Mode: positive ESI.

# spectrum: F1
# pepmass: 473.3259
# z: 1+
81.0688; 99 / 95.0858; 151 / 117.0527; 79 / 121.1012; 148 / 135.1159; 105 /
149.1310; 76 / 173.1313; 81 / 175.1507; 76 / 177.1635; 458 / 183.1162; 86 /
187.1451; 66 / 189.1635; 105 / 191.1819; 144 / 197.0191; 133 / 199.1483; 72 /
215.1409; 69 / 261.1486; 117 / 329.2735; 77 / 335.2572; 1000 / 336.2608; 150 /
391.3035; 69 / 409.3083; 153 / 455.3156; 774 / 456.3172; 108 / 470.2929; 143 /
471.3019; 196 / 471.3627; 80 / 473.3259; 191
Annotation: The ion is C29H45O5+. Possibly formed in the source. Estimated probability 0.97. It comes off at 400 s.
Peak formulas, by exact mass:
  95.0858 C7H11+
  121.1012 C9H13+
  177.1635 C13H21+
  183.1162 C14H15+
  189.1635 C14H21+
  199.1483 C15H19+
  261.1486 C16H21O3+
  335.2572 C21H35O3+
  409.3083 C28H41O2+ (CH2O2 + H2O lost)
  455.3156 C29H43O4+ (H2O lost)
  473.3259 C29H45O5+ (precursor)

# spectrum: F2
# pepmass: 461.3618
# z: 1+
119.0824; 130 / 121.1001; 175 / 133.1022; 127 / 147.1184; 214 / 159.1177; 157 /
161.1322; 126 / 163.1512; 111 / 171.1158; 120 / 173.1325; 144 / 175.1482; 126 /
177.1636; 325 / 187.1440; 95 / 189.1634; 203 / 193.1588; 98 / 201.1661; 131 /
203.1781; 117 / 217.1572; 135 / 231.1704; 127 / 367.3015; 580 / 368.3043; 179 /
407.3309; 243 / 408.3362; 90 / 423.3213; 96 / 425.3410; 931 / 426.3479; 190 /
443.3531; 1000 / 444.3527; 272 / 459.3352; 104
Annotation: The ion is C29H49O4+. Estimated probability 1.00. It comes off at 401 s.
Peak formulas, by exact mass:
  133.1022 C10H13+
  159.1177 C12H15+
  161.1322 C12H17+
  173.1325 C13H17+
  175.1482 C13H19+
  177.1636 C13H21+
  189.1634 C14H21+
  193.1588 C13H21O+
  367.3015 C26H39O+ (C3H10O3 lost)
  407.3309 C29H43O+ (3 H2O lost)
  425.3410 C29H45O2+ (2 H2O lost)
  426.3479 C29H46O2+•
  443.3531 C29H47O3+ (H2O lost)

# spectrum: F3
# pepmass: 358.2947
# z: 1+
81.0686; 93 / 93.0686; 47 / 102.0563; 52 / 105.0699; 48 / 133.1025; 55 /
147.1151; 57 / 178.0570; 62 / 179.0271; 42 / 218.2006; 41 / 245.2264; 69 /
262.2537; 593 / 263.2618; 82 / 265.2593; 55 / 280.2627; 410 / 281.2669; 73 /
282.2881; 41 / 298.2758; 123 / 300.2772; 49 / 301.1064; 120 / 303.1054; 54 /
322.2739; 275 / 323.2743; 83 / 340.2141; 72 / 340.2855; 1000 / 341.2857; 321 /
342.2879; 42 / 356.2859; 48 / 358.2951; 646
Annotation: The ion is C20H40NO4+. Estimated probability 1.00. It comes off at 427 s.
Peak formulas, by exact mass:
  105.0699 C8H9+
  245.2264 C18H29+
  262.2537 C18H32N+ (C2H8O4 lost)
  280.2627 C18H34NO+ (C2H6O3 lost)
  298.2758 C18H36NO2+ (C2H4O2 lost)
  322.2739 C20H36NO2+ (2 H2O lost)
  340.2855 C20H38NO3+ (H2O lost)
  358.2951 C20H40NO4+ (precursor)

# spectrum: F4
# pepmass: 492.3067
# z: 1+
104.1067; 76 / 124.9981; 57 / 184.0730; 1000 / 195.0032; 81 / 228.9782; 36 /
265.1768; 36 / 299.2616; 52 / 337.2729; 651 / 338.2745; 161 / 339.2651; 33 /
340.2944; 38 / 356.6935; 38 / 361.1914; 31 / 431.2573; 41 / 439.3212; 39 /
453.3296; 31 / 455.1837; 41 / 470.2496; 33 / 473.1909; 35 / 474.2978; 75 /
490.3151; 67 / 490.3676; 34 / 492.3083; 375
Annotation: LPC 16:2, C24H46NO7P, [M+H]+; lysophosphatidylcholine by its class-specific fragments. It comes off at 438 s.
Peak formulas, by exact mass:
  104.1067 C5H14NO+
  184.0730 C5H15NO4P+
  337.2729 C21H37O3+
  431.2573 C22H40O6P+ (C2H7NO lost)
  474.2978 C24H45NO6P+ (H2O lost)
  492.3083 C24H47NO7P+ (precursor)

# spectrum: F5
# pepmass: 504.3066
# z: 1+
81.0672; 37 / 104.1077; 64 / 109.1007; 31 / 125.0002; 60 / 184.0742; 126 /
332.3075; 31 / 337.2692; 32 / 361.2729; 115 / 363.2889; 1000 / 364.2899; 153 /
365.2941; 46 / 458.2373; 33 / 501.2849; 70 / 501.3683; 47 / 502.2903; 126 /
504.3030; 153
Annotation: The ion is C25H47NO7P+. Estimated probability 1.00. It comes off at 444 s.
Peak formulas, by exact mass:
  104.1077 C5H14NO+
  125.0002 C2H6O4P+
  184.0742 C5H15NO4P+
  361.2729 C23H37O3+
  363.2889 C23H39O3+
  504.3030 C25H47NO7P+ (precursor)

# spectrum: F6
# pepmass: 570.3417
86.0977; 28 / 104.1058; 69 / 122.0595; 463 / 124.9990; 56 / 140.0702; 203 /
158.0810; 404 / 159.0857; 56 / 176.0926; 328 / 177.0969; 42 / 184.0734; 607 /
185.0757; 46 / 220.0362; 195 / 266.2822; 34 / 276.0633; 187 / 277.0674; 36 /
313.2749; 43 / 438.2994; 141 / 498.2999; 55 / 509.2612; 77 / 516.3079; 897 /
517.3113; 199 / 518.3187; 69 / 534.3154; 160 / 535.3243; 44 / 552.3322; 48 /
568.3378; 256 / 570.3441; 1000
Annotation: Not annotated. It comes off at 456 s.

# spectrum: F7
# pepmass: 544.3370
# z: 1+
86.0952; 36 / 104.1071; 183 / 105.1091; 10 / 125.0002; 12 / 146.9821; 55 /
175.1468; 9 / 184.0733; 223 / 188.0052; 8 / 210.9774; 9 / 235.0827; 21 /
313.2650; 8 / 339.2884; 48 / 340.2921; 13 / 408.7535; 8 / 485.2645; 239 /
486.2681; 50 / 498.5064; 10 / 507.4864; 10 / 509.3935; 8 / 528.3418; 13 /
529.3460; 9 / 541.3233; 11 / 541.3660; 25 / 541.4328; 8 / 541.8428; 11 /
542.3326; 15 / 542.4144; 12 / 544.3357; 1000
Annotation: The ion is C26H52NNaO7P+. Estimated probability 1.00. It comes off at 467 s.
Peak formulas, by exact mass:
  104.1071 C5H14NO+
  146.9821 C2H5NaO4P+
  485.2645 C23H43NaO7P+ (C3H9N lost)
  544.3357 C26H52NNaO7P+ (precursor)

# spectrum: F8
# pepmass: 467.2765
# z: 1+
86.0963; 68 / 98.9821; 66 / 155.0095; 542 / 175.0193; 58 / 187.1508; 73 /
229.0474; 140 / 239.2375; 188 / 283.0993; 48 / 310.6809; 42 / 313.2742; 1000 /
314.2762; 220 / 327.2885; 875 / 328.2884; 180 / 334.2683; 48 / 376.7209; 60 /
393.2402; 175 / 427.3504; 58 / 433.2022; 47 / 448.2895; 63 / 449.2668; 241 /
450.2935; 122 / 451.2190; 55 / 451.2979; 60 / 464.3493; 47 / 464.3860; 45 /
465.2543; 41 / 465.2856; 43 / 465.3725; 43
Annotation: The ion is C22H44O8P+. Class: Glycerophospholipids. Estimated probability 0.94. It comes off at 468 s.
Peak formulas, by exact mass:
  155.0095 C3H8O5P+
  229.0474 C6H14O7P+
  239.2375 C16H31O+
  313.2742 C19H37O3+
  327.2885 C20H39O3+
  393.2402 C19H38O6P+ (C3H6O2 lost)
  449.2668 C22H42O7P+ (H2O lost)

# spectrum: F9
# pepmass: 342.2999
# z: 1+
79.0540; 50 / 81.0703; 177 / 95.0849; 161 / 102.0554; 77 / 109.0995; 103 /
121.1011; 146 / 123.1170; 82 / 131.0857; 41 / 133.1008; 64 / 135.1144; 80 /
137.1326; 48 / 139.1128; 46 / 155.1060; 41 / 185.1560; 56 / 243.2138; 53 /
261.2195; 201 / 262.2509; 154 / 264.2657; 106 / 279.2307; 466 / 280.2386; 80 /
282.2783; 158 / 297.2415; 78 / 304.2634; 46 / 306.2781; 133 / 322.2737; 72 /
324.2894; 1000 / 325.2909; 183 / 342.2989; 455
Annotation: The ion is C20H40NO3+. Estimated probability 1.00. It comes off at 477 s.
Peak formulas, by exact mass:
  79.0540 C6H7+
  81.0703 C6H9+
  95.0849 C7H11+
  102.0554 C4H8NO2+
  121.1011 C9H13+
  123.1170 C9H15+
  131.0857 C10H11+
  133.1008 C10H13+
  137.1326 C10H17+
  155.1060 C9H15O2+
  279.2307 C18H31O2+ (C2H9NO lost)
  282.2783 C18H36NO+ (C2H4O2 lost)
  297.2415 C18H33O3+ (C2H7N lost)
  306.2781 C20H36NO+ (2 H2O lost)
  324.2894 C20H38NO2+ (H2O lost)
  342.2989 C20H40NO3+ (precursor)

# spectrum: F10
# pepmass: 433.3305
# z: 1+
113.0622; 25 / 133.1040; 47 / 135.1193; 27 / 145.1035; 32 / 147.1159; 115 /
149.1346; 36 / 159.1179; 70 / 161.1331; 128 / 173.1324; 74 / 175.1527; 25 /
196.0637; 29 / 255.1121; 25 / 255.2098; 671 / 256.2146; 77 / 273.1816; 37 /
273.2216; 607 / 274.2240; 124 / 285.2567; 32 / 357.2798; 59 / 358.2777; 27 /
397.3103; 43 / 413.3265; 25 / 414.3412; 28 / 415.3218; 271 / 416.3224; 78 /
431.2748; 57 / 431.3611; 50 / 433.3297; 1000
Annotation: Ion C27H45O4+, likely [M+H]+ of C27H44O4; structure open. Estimated probability 0.96. It comes off at 492 s.
Peak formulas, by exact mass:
  147.1159 C11H15+
  159.1179 C12H15+
  161.1331 C12H17+
  173.1324 C13H17+
  255.2098 C19H27+
  273.2216 C19H29O+
  285.2567 C21H33+
  357.2798 C24H37O2+ (C3H8O2 lost)
  397.3103 C27H41O2+ (2 H2O lost)
  415.3218 C27H43O3+ (H2O lost)
  433.3297 C27H45O4+ (precursor)

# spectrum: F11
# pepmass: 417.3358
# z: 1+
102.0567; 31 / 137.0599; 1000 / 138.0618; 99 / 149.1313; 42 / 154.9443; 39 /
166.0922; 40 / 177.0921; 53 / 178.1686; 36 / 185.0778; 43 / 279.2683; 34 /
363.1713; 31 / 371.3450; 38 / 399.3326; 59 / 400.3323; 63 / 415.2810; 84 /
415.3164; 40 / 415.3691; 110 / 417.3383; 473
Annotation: The ion is C27H45O3+. Estimated probability 0.91. It comes off at 531 s.
Peak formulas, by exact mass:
  137.0599 C8H9O2+
  417.3383 C27H45O3+ (precursor)

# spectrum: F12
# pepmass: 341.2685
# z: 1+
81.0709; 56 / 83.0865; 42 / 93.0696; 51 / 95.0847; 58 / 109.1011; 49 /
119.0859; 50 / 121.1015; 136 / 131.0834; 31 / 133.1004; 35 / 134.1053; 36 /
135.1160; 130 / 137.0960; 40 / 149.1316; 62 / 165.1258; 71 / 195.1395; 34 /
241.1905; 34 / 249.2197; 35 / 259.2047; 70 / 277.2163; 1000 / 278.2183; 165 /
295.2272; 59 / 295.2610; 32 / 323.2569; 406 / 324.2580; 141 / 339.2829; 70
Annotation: Ion C20H37O4+, likely [M+H]+ of C20H36O4; structure open. Class: Fatty Acyls. Estimated probability 0.92. It comes off at 549 s.
Peak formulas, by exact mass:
  81.0709 C6H9+
  83.0865 C6H11+
  93.0696 C7H9+
  95.0847 C7H11+
  109.1011 C8H13+
  119.0859 C9H11+
  121.1015 C9H13+
  135.1160 C10H15+
  137.0960 C9H13O+
  149.1316 C11H17+
  259.2047 C18H27O+ (C2H10O3 lost)
  277.2163 C18H29O2+ (C2H8O2 lost)
  295.2272 C18H31O3+ (C2H6O lost)
  323.2569 C20H35O3+ (H2O lost)

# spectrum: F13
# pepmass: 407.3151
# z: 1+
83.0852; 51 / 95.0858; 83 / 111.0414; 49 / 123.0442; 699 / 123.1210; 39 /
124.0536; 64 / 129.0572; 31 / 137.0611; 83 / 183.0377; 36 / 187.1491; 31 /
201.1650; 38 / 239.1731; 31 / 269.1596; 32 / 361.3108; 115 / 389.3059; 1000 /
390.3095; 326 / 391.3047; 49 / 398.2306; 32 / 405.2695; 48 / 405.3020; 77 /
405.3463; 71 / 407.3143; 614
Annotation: Ion C25H43O4+, likely [M+H]+ of C25H42O4; structure open. Estimated probability 0.95. It comes off at 552 s.
Peak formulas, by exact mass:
  83.0852 C6H11+
  95.0858 C7H11+
  123.0442 C7H7O2+
  361.3108 C24H41O2+ (CH2O2 lost)
  389.3059 C25H41O3+ (H2O lost)
  407.3143 C25H43O4+ (precursor)
Possible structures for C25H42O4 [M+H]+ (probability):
  O=C(O)CCCCCCCCCCCCCCCCCCc1cc(O)cc(O)c1 (in silico) (10%)
  something else (90%)

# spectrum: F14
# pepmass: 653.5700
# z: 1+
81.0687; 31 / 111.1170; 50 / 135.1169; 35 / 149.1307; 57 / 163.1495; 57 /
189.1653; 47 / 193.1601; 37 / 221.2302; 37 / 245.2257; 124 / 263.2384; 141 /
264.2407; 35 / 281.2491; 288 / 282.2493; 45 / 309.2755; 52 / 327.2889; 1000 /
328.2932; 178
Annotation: The ion is C40H77O6+. Estimated probability 0.94. It comes off at 575 s.
Peak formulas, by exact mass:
  111.1170 C8H15+
  245.2257 C18H29+
  263.2384 C18H31O+
  281.2491 C18H33O2+
  327.2889 C20H39O3+

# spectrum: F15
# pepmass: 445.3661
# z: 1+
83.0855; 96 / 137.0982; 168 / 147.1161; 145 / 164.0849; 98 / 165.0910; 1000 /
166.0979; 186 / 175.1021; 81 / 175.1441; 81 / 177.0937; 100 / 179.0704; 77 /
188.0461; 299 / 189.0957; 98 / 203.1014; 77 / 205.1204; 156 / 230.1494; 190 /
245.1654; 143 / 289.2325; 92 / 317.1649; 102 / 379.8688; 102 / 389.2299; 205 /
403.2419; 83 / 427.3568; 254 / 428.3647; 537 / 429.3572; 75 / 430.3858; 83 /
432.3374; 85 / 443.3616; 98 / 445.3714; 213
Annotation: The ion is C29H49O3+. Class: Prenol lipids. Estimated probability 0.95. It comes off at 674 s.
Peak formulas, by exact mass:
  83.0855 C6H11+
  147.1161 C11H15+
  165.0910 C10H13O2+
  179.0704 C10H11O3+
  427.3568 C29H47O2+ (H2O lost)
  428.3647 C29H48O2+•
  445.3714 C29H49O3+ (precursor)

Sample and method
Species: Mus musculus
Instrument: maXis
Antibiotics: none
Method: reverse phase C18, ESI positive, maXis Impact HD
Extract: ethanol-water (9:1)
Treatment: normal chow diet
Material: feces
Strain: FVB
Health: TGFbrko
Time: 2-3 months
Title: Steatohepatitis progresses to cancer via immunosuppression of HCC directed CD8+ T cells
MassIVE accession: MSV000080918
